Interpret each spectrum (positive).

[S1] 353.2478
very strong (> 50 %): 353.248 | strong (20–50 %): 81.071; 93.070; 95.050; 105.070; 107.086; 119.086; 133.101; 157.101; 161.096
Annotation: Composition C24H33O2+; not identified further. Energy setting: 27.5.
Assigned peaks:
- m/z 353.248 precursor
- m/z 161.096 C11H13O+
- m/z 157.101 C12H13+
- m/z 133.101 C10H13+
- m/z 119.086 C9H11+
- m/z 107.086 C8H11+
- m/z 105.070 C8H9+
- m/z 95.050 C6H7O+
- m/z 93.070 C7H9+
- m/z 81.071 C6H9+

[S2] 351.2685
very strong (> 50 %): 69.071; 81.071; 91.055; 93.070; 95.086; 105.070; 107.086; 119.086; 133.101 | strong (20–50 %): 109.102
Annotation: Composition C25H35O+; not identified further. Energy setting: 27.5.
Assigned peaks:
- m/z 133.101 C10H13+
- m/z 119.086 C9H11+
- m/z 109.102 C8H13+
- m/z 107.086 C8H11+
- m/z 105.070 C8H9+
- m/z 95.086 C7H11+
- m/z 93.070 C7H9+
- m/z 91.055 C7H7+
- m/z 81.071 C6H9+
- m/z 69.071 C5H9+

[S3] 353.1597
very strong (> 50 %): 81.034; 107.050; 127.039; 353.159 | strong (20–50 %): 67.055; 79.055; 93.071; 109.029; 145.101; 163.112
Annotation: Ion C18H25O7+, likely [M+H]+ of C18H24O7; structure open. Energy setting: 27.5.
Assigned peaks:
- m/z 353.159 precursor
- m/z 163.112 C11H15O+
- m/z 145.101 C11H13+
- m/z 127.039 C6H7O3+
- m/z 109.029 C6H5O2+
- m/z 107.050 C7H7O+
- m/z 93.071 C7H9+
- m/z 81.034 C5H5O+
- m/z 79.055 C6H7+
- m/z 67.055 C5H7+

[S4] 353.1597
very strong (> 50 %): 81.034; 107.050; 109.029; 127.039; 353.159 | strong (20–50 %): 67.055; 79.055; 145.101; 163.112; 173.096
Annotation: Ion C18H25O7+, likely [M+H]+ of C18H24O7; structure open. Energy setting: 27.5.
Assigned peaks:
- m/z 353.159 precursor
- m/z 173.096 C12H13O+
- m/z 163.112 C11H15O+
- m/z 145.101 C11H13+
- m/z 127.039 C6H7O3+
- m/z 109.029 C6H5O2+
- m/z 107.050 C7H7O+
- m/z 81.034 C5H5O+
- m/z 79.055 C6H7+
- m/z 67.055 C5H7+

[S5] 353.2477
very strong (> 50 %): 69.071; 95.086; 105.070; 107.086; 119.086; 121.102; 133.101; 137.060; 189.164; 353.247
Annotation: Composition C24H33O2+; not identified further. Energy setting: 27.5.
Assigned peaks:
- m/z 353.247 precursor
- m/z 189.164 C14H21+
- m/z 137.060 C8H9O2+
- m/z 133.101 C10H13+
- m/z 121.102 C9H13+
- m/z 119.086 C9H11+
- m/z 107.086 C8H11+
- m/z 105.070 C8H9+
- m/z 95.086 C7H11+
- m/z 69.071 C5H9+

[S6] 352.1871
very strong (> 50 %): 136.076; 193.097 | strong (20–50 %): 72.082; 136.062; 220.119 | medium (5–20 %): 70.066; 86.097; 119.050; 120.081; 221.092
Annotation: Ion C17H26N3O5+, likely [M+H]+ of C17H25N3O5; structure open. Energy setting: 27.5.
Assigned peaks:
- m/z 221.092 C11H13N2O3+
- m/z 220.119 C9H18NO5+
- m/z 193.097 C10H13N2O2+
- m/z 136.076 C8H10NO+
- m/z 120.081 C8H10N+
- m/z 119.050 C8H7O+
- m/z 86.097 C5H12N+
- m/z 72.082 C4H10N+
- m/z 70.066 C4H8N+

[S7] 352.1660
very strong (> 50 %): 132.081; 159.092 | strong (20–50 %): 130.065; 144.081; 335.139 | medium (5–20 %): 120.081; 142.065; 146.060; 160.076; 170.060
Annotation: [M+H]+, C20H21N3O3, NC(Cc1c[nH]c2ccccc12)C(=O)NC(Cc1ccccc1)C(=O)O, Trp-Phe [level 2]. Energy setting: 27.5.
Assigned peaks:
- m/z 335.139 C20H19N2O3+ loss of NH3
- m/z 170.060 C11H8NO+
- m/z 160.076 C10H10NO+
- m/z 159.092 C10H11N2+ tryptophan immonium
- m/z 146.060 C9H8NO+
- m/z 144.081 C10H10N+
- m/z 142.065 C10H8N+
- m/z 132.081 C9H10N+ (*Cc1c[nH]c2ccccc12)
- m/z 130.065 C9H8N+ indolylmethyl (quinolinium)
- m/z 120.081 C8H10N+ phenylalanine immonium

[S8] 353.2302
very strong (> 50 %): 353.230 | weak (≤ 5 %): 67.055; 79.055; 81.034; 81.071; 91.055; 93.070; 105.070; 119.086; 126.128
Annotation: Composition C18H34NaO5+; not identified further. Energy setting: 27.5.
Assigned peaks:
- m/z 353.230 precursor
- m/z 119.086 C9H11+
- m/z 105.070 C8H9+
- m/z 93.070 C7H9+
- m/z 91.055 C7H7+
- m/z 81.071 C6H9+
- m/z 81.034 C5H5O+
- m/z 79.055 C6H7+
- m/z 67.055 C5H7+

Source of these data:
Study organism: Lycium chinense
Acquired on: Q Exactive
Project: Reference metabolome of Lycium chinense, several tissues, redundant spectra removed
